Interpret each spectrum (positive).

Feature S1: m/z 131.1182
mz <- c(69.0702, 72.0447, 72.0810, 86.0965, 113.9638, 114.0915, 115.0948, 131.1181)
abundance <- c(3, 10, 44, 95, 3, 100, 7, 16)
annotation <- c(NA, "C3H6NO+ (loss of C3H9N)", "C4H10N+ (loss of C2H5NO)", "C5H12N+ (loss of CH3NO)", NA, "C6H12NO+ (loss of NH3)", NA, "C6H15N2O+ (precursor)")
Assignment: Composition C6H15N2O+; not identified further. Class: Carboxylic acids and derivatives. May be an in-source fragment. Eluted at 40 s.

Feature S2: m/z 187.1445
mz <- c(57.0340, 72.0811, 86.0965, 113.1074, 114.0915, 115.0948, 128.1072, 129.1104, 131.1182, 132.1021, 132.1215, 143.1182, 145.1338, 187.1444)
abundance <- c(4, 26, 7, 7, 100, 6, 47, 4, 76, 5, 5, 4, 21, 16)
annotation <- c(NA, "C4H10N+ (loss of C5H9NO2)", "C5H12N+ (loss of C4H7NO2)", "C6H13N2+ (loss of C3H6O2)", "C6H12NO+ (loss of C3H7NO)", NA, "C7H14NO+ (loss of C2H5NO)", NA, "C6H15N2O+ (loss of C3H4O)", "C6H14NO2+ (loss of C3H5N)", NA, NA, "C7H17N2O+ (loss of C2H2O)", "C9H19N2O2+ (precursor)")
Assignment: Composition C9H19N2O2+; not identified further. Class: Carboxylic acids and derivatives. May be an in-source fragment. Eluted at 42 s.

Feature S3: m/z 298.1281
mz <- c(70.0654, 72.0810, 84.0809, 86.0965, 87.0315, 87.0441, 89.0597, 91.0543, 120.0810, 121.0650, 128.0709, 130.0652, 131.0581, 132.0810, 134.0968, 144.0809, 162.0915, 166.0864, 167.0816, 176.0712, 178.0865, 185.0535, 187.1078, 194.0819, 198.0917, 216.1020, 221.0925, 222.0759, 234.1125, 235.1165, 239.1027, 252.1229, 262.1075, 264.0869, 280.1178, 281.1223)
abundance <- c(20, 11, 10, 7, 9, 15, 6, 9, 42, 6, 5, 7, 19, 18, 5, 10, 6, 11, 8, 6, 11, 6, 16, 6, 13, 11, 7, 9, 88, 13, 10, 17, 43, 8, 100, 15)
annotation <- c("C4H8N+", "C4H10N+", "C5H10N+", "C5H12N+", NA, "C4H7O2+", "C4H9O2+", "C7H7+", "C8H10N+ (loss of C6H10O6)", "C8H9O+ (loss of C6H11NO5)", "C6H10NO2+ (loss of C8H10O4)", "C9H8N+ (loss of C5H12O6)", NA, "C9H10N+ (loss of C5H10O6)", "C9H12N+ (loss of C5H8O6)", "C10H10N+ (loss of C4H10O6)", "C10H12NO+ (loss of C4H8O5)", "C9H12NO2+ (loss of C5H8O4)", NA, "C10H10NO2+ (loss of C4H10O4)", "C10H12NO2+ (loss of C4H8O4)", NA, NA, "C10H12NO3+ (loss of C4H8O3)", "C13H12NO+ (loss of CH8O5)", "C13H14NO2+ (loss of CH6O4)", NA, "C11H12NO4+ (loss of C3H8O2)", "C13H16NO3+ (loss of CH2O2 + H2O)", NA, NA, "C13H18NO4+ (loss of CH2O2)", "C14H16NO4+ (loss of 2 H2O)", "C13H14NO5+ (loss of CH6O)", "C14H18NO5+ (loss of H2O)", NA)
Assignment: C14H20NO6+; most likely C14H19NO6 as [M+H]+. No structure assigned. Class: Carboxylic acids and derivatives. Eluted at 46 s.
Ranked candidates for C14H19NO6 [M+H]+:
- O=C(O)C(Cc1ccccc1)NCC1(O)OCC(O)C1O 0.24
- O=C(O)C(Cc1ccccc1)NCC(=O)C(O)C(O)CO 0.19
- none of these 0.57

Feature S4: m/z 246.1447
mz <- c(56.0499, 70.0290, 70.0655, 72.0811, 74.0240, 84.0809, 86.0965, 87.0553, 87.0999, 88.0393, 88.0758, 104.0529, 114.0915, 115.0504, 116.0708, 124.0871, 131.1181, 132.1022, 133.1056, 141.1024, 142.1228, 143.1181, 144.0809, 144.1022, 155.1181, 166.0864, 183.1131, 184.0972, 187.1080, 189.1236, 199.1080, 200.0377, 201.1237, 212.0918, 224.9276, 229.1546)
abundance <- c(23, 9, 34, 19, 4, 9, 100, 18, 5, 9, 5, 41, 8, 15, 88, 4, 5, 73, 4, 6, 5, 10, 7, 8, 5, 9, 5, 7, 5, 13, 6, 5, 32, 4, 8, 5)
annotation <- c("C3H6N+ (loss of C7H14N2O4)", "C3H4NO+ (loss of C7H16N2O3)", "C4H8N+ (loss of C6H12N2O4)", "C4H10N+ (loss of C6H10N2O4)", "C2H4NO2+ (loss of C8H16N2O2)", "C5H10N+ (loss of C5H10N2O4)", "C5H12N+ (loss of C5H8N2O4)", "C3H7N2O+ (loss of C7H13NO3)", NA, "C3H6NO2+ (loss of C7H14N2O2)", "C4H10NO+ (loss of C6H10N2O3)", NA, "C6H12NO+ (loss of C4H8N2O3)", "C4H7N2O2+ (loss of C6H13NO2)", "C5H10NO2+ (loss of C5H10N2O2)", "C6H10N3+ (loss of C4H10O4)", "C6H15N2O+ (loss of C4H5NO3)", "C6H14NO2+ (loss of C4H6N2O2)", NA, "C7H13N2O+ (loss of C3H7NO3)", "C8H16NO+ (loss of C2H4N2O3)", "C7H15N2O+ (loss of C3H5NO3)", NA, "C7H14NO2+ (loss of C3H6N2O2)", "C8H15N2O+ (loss of C2H5NO3)", "C9H12NO2+ (loss of CH8N2O2)", "C9H15N2O2+ (loss of CH5NO2)", "C9H14NO3+ (loss of CH6N2O)", "C8H15N2O3+ (loss of C2H5NO)", "C8H17N2O3+ (loss of C2H3NO)", "C9H15N2O3+ (loss of CH5NO)", NA, "C9H17N2O3+ (loss of CH3NO)", NA, NA, NA)
Assignment: C10H20N3O4+; most likely C10H19N3O4 as [M+H]+. No structure assigned. Class: Carboxylic acids and derivatives. Eluted at 46 s.
Ranked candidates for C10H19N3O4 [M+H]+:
- Gly-Gly-Ile, CCC(C)C(NC(=O)CNC(=O)CN)C(=O)O 0.11
- Gly-Gly-Leu, CC(C)CC(NC(=O)CNC(=O)CN)C(=O)O 0.07
- none of these 0.82

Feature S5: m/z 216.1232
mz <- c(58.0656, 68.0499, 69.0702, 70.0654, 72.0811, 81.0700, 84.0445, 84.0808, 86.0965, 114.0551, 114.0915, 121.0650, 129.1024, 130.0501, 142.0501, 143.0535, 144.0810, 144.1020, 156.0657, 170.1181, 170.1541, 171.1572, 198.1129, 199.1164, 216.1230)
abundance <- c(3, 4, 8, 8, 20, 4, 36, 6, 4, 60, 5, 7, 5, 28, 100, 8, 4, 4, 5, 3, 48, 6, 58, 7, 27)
annotation <- c(NA, "C4H6N+ (loss of C6H12O4)", "C5H9+ (loss of C5H9NO4)", "C4H8N+ (loss of C6H10O4)", "C4H10N+ (loss of C6H8O4)", "C6H9+ (loss of C4H9NO4)", "C4H6NO+ (loss of C6H12O3)", "C5H10N+ (loss of C5H8O4)", NA, "C5H8NO2+ (loss of C5H10O2)", "C6H12NO+ (loss of C4H6O3)", "C8H9O+ (loss of C2H9NO3)", NA, "C5H8NO3+ (loss of C5H10O)", "C6H8NO3+ (loss of C4H10O)", NA, "C10H10N+ (loss of H8O4)", "C7H14NO2+ (loss of C3H4O2)", "C7H10NO3+ (loss of C3H8O)", NA, NA, NA, "C10H16NO3+ (loss of H2O)", NA, "C10H18NO4+ (precursor)")
Assignment: C10H18NO4+; most likely C10H17NO4 as [M+H]+. No structure assigned. Eluted at 57 s.
Ranked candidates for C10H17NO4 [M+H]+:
- CC(C)(O)CCN1C(=O)CCC1C(=O)O 0.42
- none of these 0.58

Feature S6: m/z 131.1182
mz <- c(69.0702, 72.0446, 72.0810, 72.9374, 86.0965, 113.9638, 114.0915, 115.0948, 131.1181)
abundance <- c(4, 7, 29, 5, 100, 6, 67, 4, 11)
annotation <- c("C5H9+ (loss of CH6N2O)", "C3H6NO+ (loss of C3H9N)", "C4H10N+ (loss of C2H5NO)", NA, "C5H12N+ (loss of CH3NO)", NA, "C6H12NO+ (loss of NH3)", NA, "C6H15N2O+ (precursor)")
Assignment: Composition C6H15N2O+; not identified further. Class: Carboximidic acids and derivatives. Eluted at 62 s.
Ranked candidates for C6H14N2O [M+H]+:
- N-acetylputrescine, CC(=O)NCCCCN 0.18
- N-(5-aminopentyl)formamide, NCCCCCNC=O 0.04
- none of these 0.78

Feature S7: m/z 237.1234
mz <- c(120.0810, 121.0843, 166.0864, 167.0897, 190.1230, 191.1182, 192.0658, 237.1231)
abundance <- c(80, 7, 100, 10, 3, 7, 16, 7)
annotation <- c("C8H10N+ (loss of C4H7NO3)", NA, "C9H12NO2+ (loss of C3H5NO)", NA, NA, "C11H15N2O+ (loss of CH2O2)", "C10H10NO3+ (loss of C2H7N)", "C12H17N2O3+ (precursor)")
Assignment: Composition C12H17N2O3+; not identified further. Class: Carboxylic acids and derivatives. Eluted at 62 s.
Ranked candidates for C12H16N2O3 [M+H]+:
- Ala-phe, CC(N)C(=O)NC(Cc1ccccc1)C(=O)O 0.29
- 2-(ethylcarbamoylamino)-3-phenylpropanoic acid, CCNC(=O)NC(Cc1ccccc1)C(=O)O 0.08
- beta-Ala-Phe, NCCC(=O)NC(Cc1ccccc1)C(=O)O 0.03
- none of these 0.60

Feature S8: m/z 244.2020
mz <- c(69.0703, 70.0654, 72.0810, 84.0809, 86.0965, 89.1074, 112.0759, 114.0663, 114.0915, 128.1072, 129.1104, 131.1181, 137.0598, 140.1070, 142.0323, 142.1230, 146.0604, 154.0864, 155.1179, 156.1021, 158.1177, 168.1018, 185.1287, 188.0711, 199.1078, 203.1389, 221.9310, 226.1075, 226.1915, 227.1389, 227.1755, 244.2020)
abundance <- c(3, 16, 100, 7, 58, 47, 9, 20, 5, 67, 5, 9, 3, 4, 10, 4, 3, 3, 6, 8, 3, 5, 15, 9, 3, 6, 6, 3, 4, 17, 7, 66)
annotation <- c(NA, "C4H8N+ (loss of C8H18N2O2)", "C4H10N+ (loss of C8H16N2O2)", "C5H10N+ (loss of C7H16N2O2)", "C5H12N+ (loss of C7H14N2O2)", "C4H13N2+ (loss of C8H13NO2)", "C6H10NO+ (loss of C6H16N2O)", "C4H8N3O+ (loss of C8H18O)", "C6H12NO+ (loss of C6H14N2O)", "C7H14NO+ (loss of C5H12N2O)", NA, "C6H15N2O+ (loss of C6H11NO)", NA, NA, NA, NA, NA, NA, "C8H15N2O+ (loss of C4H11NO)", "C8H14NO2+ (loss of C4H12N2)", NA, NA, "C9H17N2O2+ (loss of C3H9N)", NA, NA, NA, NA, NA, NA, NA, "C12H23N2O2+ (loss of NH3)", "C12H26N3O2+ (precursor)")
Assignment: C12H26N3O2+; most likely C12H25N3O2 as [M+H]+. No structure assigned. Class: Carboxylic acids and derivatives. Eluted at 62 s.
Ranked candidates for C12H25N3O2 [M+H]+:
- CC(=O)NC(CC(C)C)C(=O)NCCCCN (in silico) 0.12
- CCC(C)C(NC(C)=O)C(=O)NCCCCN (in silico) 0.06
- none of these 0.82

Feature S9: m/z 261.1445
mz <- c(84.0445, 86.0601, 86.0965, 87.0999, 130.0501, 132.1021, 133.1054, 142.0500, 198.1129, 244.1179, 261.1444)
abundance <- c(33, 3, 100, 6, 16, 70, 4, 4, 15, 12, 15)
annotation <- c("C4H6NO+ (loss of C7H15NO4)", "C4H8NO+ (loss of C7H13NO4)", "C5H12N+ (loss of C6H9NO5)", NA, "C5H8NO3+ (loss of C6H13NO2)", "C6H14NO2+ (loss of C5H7NO3)", NA, "C6H8NO3+ (loss of C5H13NO2)", "C10H16NO3+ (loss of CH5NO2)", "C11H18NO5+ (loss of NH3)", "C11H21N2O5+ (precursor)")
Assignment: Putatively gamma-Glutamylleucine (C11H20N2O5, [M+H]+): CC(C)CC(NC(=O)CCC(N)C(=O)O)C(=O)O A positional isomer or stereoisomer could give the same spectrum. Class: Organic acids and derivatives / Carboxylic acids and derivatives. Eluted at 72 s.

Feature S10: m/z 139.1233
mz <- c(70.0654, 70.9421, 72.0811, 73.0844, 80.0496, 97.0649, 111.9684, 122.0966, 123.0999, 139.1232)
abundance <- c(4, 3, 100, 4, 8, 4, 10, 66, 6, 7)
annotation <- c(NA, NA, "C4H10N+ (loss of C4H5N)", NA, "C5H6N+ (loss of C3H9N)", NA, NA, "C8H12N+ (loss of NH3)", NA, "C8H15N2+ (precursor)")
Assignment: C8H15N2+; most likely C8H14N2 as [M+H]+. No structure assigned. Eluted at 72 s.
Ranked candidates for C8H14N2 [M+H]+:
- 4-pyrrol-1-ylbutan-1-amine, NCCCCn1cccc1 0.41
- none of these 0.59

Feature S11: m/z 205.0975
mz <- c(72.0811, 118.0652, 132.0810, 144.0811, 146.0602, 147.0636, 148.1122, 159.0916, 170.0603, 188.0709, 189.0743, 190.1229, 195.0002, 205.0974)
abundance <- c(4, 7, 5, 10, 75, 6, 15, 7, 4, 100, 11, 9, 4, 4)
annotation <- c(NA, "C8H8N+ (loss of C3H5NO2)", "C9H10N+ (loss of C2H3NO2)", "C10H10N+ (loss of CH3NO2)", "C9H8NO+ (loss of C2H5NO)", NA, NA, "C10H11N2+ (loss of CH2O2)", "C11H8NO+ (loss of H2O + NH3)", "C11H10NO2+ (loss of NH3)", NA, NA, NA, "C11H13N2O2+ (precursor)")
Assignment: C11H12N2O2, [M+H]+: Tryptophan or an isomer (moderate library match). c1(CC(N)C(=O)O)c[nH]c2ccccc12 Alternative with the same formula: O=C(O)CNCc1c[nH]c2ccccc12. Class: Organoheterocyclic compounds / Indoles and derivatives. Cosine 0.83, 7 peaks. Eluted at 74 s.

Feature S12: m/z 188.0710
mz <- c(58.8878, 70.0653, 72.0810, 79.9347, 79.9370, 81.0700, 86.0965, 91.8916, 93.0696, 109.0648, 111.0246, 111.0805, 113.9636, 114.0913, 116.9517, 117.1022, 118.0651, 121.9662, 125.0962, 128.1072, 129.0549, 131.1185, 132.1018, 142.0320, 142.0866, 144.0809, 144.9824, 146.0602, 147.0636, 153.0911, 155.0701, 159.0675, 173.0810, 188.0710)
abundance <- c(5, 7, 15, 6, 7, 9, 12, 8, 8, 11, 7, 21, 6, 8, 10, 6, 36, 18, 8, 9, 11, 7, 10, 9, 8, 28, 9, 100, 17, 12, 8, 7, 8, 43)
annotation <- c(NA, NA, NA, NA, NA, NA, NA, NA, NA, NA, NA, NA, NA, NA, NA, NA, "C8H8N+ (loss of C3H2O2)", NA, NA, NA, NA, NA, NA, NA, NA, "C10H10N+ (loss of CO2)", NA, "C9H8NO+ (loss of C2H2O)", NA, NA, NA, NA, NA, "C11H10NO2+ (precursor)")
Assignment: Composition C11H10NO2+; not identified further. Eluted at 76 s.

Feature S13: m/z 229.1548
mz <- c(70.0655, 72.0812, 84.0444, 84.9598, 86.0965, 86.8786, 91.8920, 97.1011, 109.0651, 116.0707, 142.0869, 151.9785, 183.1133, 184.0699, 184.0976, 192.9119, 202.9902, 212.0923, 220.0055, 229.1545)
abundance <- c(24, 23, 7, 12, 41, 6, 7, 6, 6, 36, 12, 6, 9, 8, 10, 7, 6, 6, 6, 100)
annotation <- c("C4H8N+ (loss of C7H13NO3)", "C4H10N+ (loss of C7H11NO3)", "C4H6NO+ (loss of C7H15NO2)", NA, "C5H12N+ (loss of C6H9NO3)", NA, NA, "C7H13+ (loss of C4H8N2O3)", "C7H9O+ (loss of C4H12N2O2)", "C5H10NO2+ (loss of C6H11NO)", "C7H12NO2+ (loss of C4H9NO)", NA, "C9H15N2O2+ (loss of C2H6O)", NA, "C9H14NO3+ (loss of C2H7N)", NA, NA, NA, NA, "C11H21N2O3+ (precursor)")
Assignment: C11H21N2O3+; most likely C11H20N2O3 as [M+H]+. No structure assigned. Class: Carboxylic acids and derivatives. Eluted at 95 s.
Ranked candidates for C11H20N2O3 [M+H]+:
- Leucylproline, CC(C)CC(N)C(=O)N1CCCC1C(=O)O 0.31
- H-Ile-Pro-OH, CCC(C)C(N)C(=O)N1CCCC1C(=O)O 0.04
- none of these 0.65

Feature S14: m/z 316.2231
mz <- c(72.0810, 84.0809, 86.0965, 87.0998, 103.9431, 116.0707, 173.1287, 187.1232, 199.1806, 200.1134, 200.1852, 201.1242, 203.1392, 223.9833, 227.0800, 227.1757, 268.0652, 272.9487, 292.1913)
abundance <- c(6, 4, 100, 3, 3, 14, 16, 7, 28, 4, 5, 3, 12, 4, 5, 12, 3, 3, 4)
annotation <- c("C4H10N+", NA, "C5H12N+", NA, NA, "C5H10NO2+", "C8H17N2O2+ (loss of C7H13NO2)", "C12H15N2+ (loss of C3H15NO4)", "C11H23N2O+ (loss of C4H7NO3)", NA, NA, NA, "C9H19N2O3+ (loss of C6H11NO)", NA, NA, "C12H23N2O2+ (loss of C3H7NO2)", NA, NA, NA)
Assignment: C15H30N3O4+; most likely C15H29N3O4 as [M+H]+. No structure assigned. Eluted at 102 s.

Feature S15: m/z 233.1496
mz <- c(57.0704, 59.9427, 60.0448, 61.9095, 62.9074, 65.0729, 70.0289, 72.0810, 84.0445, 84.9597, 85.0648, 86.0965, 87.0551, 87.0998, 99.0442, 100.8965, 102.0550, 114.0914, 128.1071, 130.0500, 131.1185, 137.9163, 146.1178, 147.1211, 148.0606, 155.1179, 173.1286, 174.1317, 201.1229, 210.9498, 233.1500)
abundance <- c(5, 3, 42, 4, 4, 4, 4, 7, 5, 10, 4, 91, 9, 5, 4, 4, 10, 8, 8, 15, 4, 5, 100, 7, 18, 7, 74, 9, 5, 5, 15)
annotation <- c(NA, NA, "C2H6NO+ (loss of C8H15NO3)", NA, NA, NA, NA, "C4H10N+ (loss of C6H11NO4)", "C4H6NO+ (loss of C6H15NO3)", NA, NA, "C5H12N+ (loss of C5H9NO4)", "C3H7N2O+ (loss of C7H14O3)", NA, NA, NA, "C4H8NO2+ (loss of C6H13NO2)", "C6H12NO+ (loss of C4H9NO3)", "C7H14NO+ (loss of C3H7NO3)", "C5H8NO3+ (loss of C5H13NO)", NA, NA, "C7H16NO2+ (loss of C3H5NO2)", NA, NA, "C8H15N2O+ (loss of C2H6O3)", "C8H17N2O2+ (loss of C2H4O2)", NA, "C9H17N2O3+ (loss of CH4O)", NA, "C10H21N2O4+ (precursor)")
Assignment: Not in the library, but it fragments like Ser-Ile (CCC(C)C(NC(=O)C(N)CO)C(=O)O) offset by +14.0157 = +CH2. That gives C10H20N2O4 ([M+H]+). Probably one more CH2 (methylated form or homolog); the site is not known. The scaffold is a hypothesis. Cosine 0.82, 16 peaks. Eluted at 106 s.

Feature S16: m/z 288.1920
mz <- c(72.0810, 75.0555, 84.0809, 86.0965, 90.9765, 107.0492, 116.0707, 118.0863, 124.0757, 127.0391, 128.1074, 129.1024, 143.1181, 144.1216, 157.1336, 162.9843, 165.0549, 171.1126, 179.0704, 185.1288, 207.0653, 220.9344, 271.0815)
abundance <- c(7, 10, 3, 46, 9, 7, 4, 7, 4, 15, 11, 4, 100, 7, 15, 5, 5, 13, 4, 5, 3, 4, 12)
annotation <- c("C4H10N+", "C2H7N2O+", NA, "C5H12N+", NA, "C7H7O+ (loss of C6H19N3O3)", NA, "C5H12NO2+ (loss of C8H14N2O2)", NA, "C6H7O3+ (loss of C7H19N3O)", "C7H14NO+ (loss of C6H12N2O3)", "C6H13N2O+ (loss of C7H13NO3)", "C7H15N2O+ (loss of C6H11NO3)", NA, "C8H17N2O+ (loss of C5H9NO3)", NA, NA, "C8H15N2O2+ (loss of C5H11NO2)", NA, "C9H17N2O2+ (loss of C4H9NO2)", NA, NA, NA)
Assignment: C13H26N3O4+; most likely C13H25N3O4 as [M+H]+. No structure assigned. Eluted at 118 s.
Ranked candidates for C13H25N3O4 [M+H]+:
- Gly-Ile-Val, CCC(C)C(NC(=O)CN)C(=O)NC(C(=O)O)C(C)C 0.24
- Gly-Leu-Val, CC(C)CC(NC(=O)CN)C(=O)NC(C(=O)O)C(C)C 0.04
- none of these 0.72

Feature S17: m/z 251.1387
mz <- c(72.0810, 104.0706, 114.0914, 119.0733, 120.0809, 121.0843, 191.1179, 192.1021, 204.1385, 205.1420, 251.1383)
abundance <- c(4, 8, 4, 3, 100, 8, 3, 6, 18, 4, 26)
annotation <- c("C4H10N+ (loss of C9H9NO3)", "C4H10NO2+ (loss of C9H9NO)", NA, NA, "C8H10N+ (loss of C5H9NO3)", NA, NA, "C11H14NO2+ (loss of C2H5NO)", NA, NA, "C13H19N2O3+ (precursor)")
Assignment: C13H19N2O3+; most likely C13H18N2O3 as [M+H]+. No structure assigned. Class: Carboxylic acids and derivatives. Eluted at 132 s.

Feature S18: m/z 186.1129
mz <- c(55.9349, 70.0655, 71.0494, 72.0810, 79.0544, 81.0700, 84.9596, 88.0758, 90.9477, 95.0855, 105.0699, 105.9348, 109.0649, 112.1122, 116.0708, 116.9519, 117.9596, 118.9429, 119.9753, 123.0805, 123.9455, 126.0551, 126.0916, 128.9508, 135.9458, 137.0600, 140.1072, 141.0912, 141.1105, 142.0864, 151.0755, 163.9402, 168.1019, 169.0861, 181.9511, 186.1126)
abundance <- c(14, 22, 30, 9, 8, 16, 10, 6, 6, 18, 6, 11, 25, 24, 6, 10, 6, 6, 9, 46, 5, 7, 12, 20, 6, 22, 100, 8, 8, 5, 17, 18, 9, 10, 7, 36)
annotation <- c(NA, "C4H8N+ (loss of C5H8O3)", "C4H7O+ (loss of C5H9NO2)", "C4H10N+ (loss of C5H6O3)", "C6H7+ (loss of C3H9NO3)", "C6H9+ (loss of C3H7NO3)", NA, "C4H10NO+ (loss of C5H6O2)", NA, "C7H11+ (loss of C2H5NO3)", "C8H9+ (loss of CH7NO3)", NA, "C7H9O+ (loss of C2H7NO2)", "C7H14N+ (loss of C2H2O3)", "C5H10NO2+ (loss of C4H6O)", NA, NA, NA, NA, "C8H11O+ (loss of CH5NO2)", NA, "C6H8NO2+ (loss of C3H8O)", "C7H12NO+ (loss of C2H4O2)", NA, NA, "C8H9O2+ (loss of CH7NO)", "C8H14NO+ (loss of CH2O2)", "C8H13O2+ (loss of CH3NO)", NA, "C7H12NO2+ (loss of C2H4O)", "C9H11O2+ (loss of H2O + NH3)", NA, "C9H14NO2+ (loss of H2O)", "C9H13O3+ (loss of NH3)", NA, "C9H16NO3+ (precursor)")
Assignment: Composition C9H16NO3+; not identified further. Eluted at 136 s.

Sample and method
Organism: Homo sapiens
Instrument: Q Exactive
Study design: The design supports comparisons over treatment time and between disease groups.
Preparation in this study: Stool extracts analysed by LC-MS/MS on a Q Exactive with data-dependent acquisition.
This injection: material: feces; clinical group: Crohn's disease; time: week 6
Data set: Untargeted Metabolomics Samples UCSD
Repository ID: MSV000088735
